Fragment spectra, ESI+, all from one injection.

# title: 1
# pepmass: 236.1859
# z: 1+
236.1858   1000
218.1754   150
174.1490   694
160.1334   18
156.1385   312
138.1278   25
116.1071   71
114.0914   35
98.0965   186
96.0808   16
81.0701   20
Likely formula C11H25NO4 ([M+H]+, ion C11H26NO4+). tR 1.0 min.
Possible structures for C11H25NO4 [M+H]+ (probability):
  CC(O)CN(CC(C)O)CC(C)OCCO, p=38%
  none of these, p=62%
Peak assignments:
  98.0965 = C6H12N+
  114.0914 = C6H12NO+
  116.1071 = C6H14NO+
  156.1385 = C9H18NO+
  174.1490 = C9H20NO2+
  218.1754 = C11H24NO3+
  236.1858 = C11H26NO4+ (precursor)

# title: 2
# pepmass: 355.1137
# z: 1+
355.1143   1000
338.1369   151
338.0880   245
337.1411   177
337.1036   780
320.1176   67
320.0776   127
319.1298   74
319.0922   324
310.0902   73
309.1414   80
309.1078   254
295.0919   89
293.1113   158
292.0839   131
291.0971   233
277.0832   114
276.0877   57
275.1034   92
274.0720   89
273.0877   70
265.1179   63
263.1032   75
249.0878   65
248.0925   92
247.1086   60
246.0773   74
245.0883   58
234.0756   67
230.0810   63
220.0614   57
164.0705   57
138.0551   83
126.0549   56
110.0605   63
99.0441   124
Likely formula C15H18N2O8 ([M+H]+, ion C15H19N2O8+). tR 0.9 min.
Peak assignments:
  99.0441 = C5H7O2+
  110.0605 = C6H8NO+
  126.0549 = C6H8NO2+
  138.0551 = C7H8NO2+
  164.0705 = C9H10NO2+
  220.0614 = C11H10NO4+
  230.0810 = C13H12NO3+
  234.0756 = C12H12NO4+
  247.1086 = C13H15N2O3+
  248.0925 = C13H14NO4+
  249.0878 = C12H13N2O4+
  263.1032 = C13H15N2O4+
  265.1179 = C13H17N2O4+
  273.0877 = C14H13N2O4+
  274.0720 = C14H12NO5+
  275.1034 = C14H15N2O4+
  276.0877 = C14H14NO5+
  291.0971 = C14H15N2O5+
  295.0919 = C13H15N2O6+
  309.1078 = C14H17N2O6+
  319.0922 = C15H15N2O6+
  320.0776 = C15H14NO7+
  337.1036 = C15H17N2O7+
  338.0880 = C15H16NO8+
  355.1143 = C15H19N2O8+ (precursor)

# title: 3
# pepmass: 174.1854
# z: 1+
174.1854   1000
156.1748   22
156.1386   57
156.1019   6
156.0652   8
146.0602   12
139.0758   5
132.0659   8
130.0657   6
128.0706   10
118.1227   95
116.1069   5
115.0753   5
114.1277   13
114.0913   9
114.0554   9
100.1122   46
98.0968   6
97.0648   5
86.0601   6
Likely formula C10H23NO ([M+H]+, ion C10H24NO+). tR 1.0 min.
Possible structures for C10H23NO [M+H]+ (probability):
  2-(dibutylamino)ethanol, CCCCN(CCO)CCCC, p=12%
  none of these, p=88%
Peak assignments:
  100.1122 = C6H14N+
  114.1277 = C7H16N+
  116.1069 = C6H14NO+
  118.1227 = C6H16NO+
  156.1748 = C10H22N+
  174.1854 = C10H24NO+ (precursor)

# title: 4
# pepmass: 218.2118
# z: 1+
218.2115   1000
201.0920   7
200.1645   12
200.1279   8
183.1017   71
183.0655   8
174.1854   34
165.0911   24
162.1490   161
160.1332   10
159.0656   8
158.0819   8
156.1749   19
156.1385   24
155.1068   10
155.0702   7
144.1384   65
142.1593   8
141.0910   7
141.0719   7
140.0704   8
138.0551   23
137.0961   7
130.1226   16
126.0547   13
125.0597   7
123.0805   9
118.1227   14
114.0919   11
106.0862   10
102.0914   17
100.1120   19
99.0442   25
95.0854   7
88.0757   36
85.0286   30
The ion is C12H28NO2+. tR 0.7 min.
Possible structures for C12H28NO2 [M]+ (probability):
  dibutyl-bis(2-hydroxyethyl)azanium, CCCC[N+](CCO)(CCO)CCCC, p=30%
  none of these, p=70%
Peak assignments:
  88.0757 = C4H10NO+
  95.0854 = C7H11+
  100.1120 = C6H14N+
  102.0914 = C5H12NO+
  106.0862 = C4H12NO2+
  114.0919 = C6H12NO+
  118.1227 = C6H16NO+
  130.1226 = C7H16NO+
  142.1593 = C9H20N+
  144.1384 = C8H18NO+
  156.1385 = C9H18NO+
  156.1749 = C10H22N+
  160.1332 = C8H18NO2+
  162.1490 = C8H20NO2+
  174.1854 = C10H24NO+
  218.2115 = C12H28NO2+ (precursor)

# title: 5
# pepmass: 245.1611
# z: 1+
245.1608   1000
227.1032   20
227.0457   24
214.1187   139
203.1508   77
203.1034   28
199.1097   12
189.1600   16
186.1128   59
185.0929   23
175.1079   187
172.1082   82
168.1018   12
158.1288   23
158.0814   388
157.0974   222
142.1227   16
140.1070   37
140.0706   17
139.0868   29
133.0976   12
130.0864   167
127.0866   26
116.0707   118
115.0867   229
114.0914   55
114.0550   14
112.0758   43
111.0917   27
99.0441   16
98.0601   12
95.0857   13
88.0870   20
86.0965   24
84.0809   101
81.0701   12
Likely formula C10H20N4O3 ([M+H]+, ion C10H21N4O3+). tR 0.9 min.
Possible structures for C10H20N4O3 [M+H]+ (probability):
  CN=C(NC)NCCCC(NC(C)=O)C(=O)O (in silico), p=23%
  none of these, p=77%
Peak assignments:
  84.0809 = C5H10N+
  86.0965 = C5H12N+
  88.0870 = C3H10N3+
  99.0441 = C5H7O2+
  111.0917 = C6H11N2+
  112.0758 = C6H10NO+
  114.0914 = C6H12NO+
  115.0867 = C5H11N2O+
  116.0707 = C5H10NO2+
  127.0866 = C6H11N2O+
  130.0864 = C6H12NO2+
  139.0868 = C7H11N2O+
  140.0706 = C7H10NO2+
  140.1070 = C8H14NO+
  142.1227 = C8H16NO+
  157.0974 = C7H13N2O2+
  158.0814 = C7H12NO3+
  158.1288 = C7H16N3O+
  172.1082 = C7H14N3O2+
  175.1079 = C7H15N2O3+
  185.0929 = C8H13N2O3+
  186.1128 = C9H16NO3+
  189.1600 = C9H21N2O2+
  203.1508 = C8H19N4O2+
  214.1187 = C9H16N3O3+
  245.1608 = C10H21N4O3+ (precursor)

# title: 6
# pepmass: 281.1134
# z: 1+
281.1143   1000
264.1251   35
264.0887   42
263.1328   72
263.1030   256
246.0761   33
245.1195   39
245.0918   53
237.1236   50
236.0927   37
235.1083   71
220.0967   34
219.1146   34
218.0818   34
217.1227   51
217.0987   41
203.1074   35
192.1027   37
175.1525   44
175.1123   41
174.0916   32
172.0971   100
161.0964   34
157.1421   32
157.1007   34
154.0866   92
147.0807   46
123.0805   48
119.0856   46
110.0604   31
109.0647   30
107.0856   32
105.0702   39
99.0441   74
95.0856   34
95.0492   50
The ion is C13H17N2O5+. tR 1.1 min.
Peak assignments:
  95.0492 = C6H7O+
  95.0856 = C7H11+
  99.0441 = C5H7O2+
  105.0702 = C8H9+
  107.0856 = C8H11+
  109.0647 = C7H9O+
  110.0604 = C6H8NO+
  119.0856 = C9H11+
  147.0807 = C10H11O+
  154.0866 = C8H12NO2+
  157.1007 = C12H13+
  161.0964 = C11H13O+
  172.0971 = C8H14NO3+
  174.0916 = C11H12NO+
  175.1123 = C12H15O+
  192.1027 = C11H14NO2+
  218.0818 = C12H12NO3+
  220.0967 = C12H14NO3+
  235.1083 = C12H15N2O3+
  236.0927 = C12H14NO4+
  237.1236 = C12H17N2O3+
  245.0918 = C13H13N2O3+
  246.0761 = C13H12NO4+
  263.1030 = C13H15N2O4+
  281.1143 = C13H17N2O5+ (precursor)

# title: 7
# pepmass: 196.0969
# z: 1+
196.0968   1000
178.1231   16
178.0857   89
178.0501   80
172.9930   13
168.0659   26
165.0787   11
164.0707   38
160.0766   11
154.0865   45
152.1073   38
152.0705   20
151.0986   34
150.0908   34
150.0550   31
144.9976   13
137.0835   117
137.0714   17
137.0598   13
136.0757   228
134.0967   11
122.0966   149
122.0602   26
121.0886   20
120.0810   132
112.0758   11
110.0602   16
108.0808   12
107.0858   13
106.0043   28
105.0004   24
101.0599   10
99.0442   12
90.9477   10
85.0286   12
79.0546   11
The ion is C10H14NO3+. tR 0.9 min.
Peak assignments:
  79.0546 = C6H7+
  85.0286 = C4H5O2+
  99.0442 = C5H7O2+
  101.0599 = C5H9O2+
  107.0858 = C8H11+
  108.0808 = C7H10N+
  110.0602 = C6H8NO+
  112.0758 = C6H10NO+
  120.0810 = C8H10N+
  122.0602 = C7H8NO+
  122.0966 = C8H12N+
  134.0967 = C9H12N+
  136.0757 = C8H10NO+
  137.0598 = C8H9O2+
  137.0835 = C8H11NO+•
  150.0550 = C8H8NO2+
  150.0908 = C9H12NO+
  151.0986 = C9H13NO+•
  152.0705 = C8H10NO2+
  152.1073 = C9H14NO+
  154.0865 = C8H12NO2+
  160.0766 = C10H10NO+
  164.0707 = C9H10NO2+
  168.0659 = C8H10NO3+
  178.0857 = C10H12NO2+
  196.0968 = C10H14NO3+ (precursor)

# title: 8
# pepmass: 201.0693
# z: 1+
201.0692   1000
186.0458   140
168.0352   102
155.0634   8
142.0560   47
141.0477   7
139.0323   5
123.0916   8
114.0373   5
Likely formula C8H12N2O2S ([M+H]+, ion C8H13N2O2S+). tR 1.0 min.
Peak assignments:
  141.0477 = C6H9N2S+
  155.0634 = C7H11N2S+
  168.0352 = C7H8N2OS+•
  186.0458 = C7H10N2O2S+•
  201.0692 = C8H13N2O2S+ (precursor)

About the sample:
Source given for the study: environmental samples
Instrument: Q Exactive
Study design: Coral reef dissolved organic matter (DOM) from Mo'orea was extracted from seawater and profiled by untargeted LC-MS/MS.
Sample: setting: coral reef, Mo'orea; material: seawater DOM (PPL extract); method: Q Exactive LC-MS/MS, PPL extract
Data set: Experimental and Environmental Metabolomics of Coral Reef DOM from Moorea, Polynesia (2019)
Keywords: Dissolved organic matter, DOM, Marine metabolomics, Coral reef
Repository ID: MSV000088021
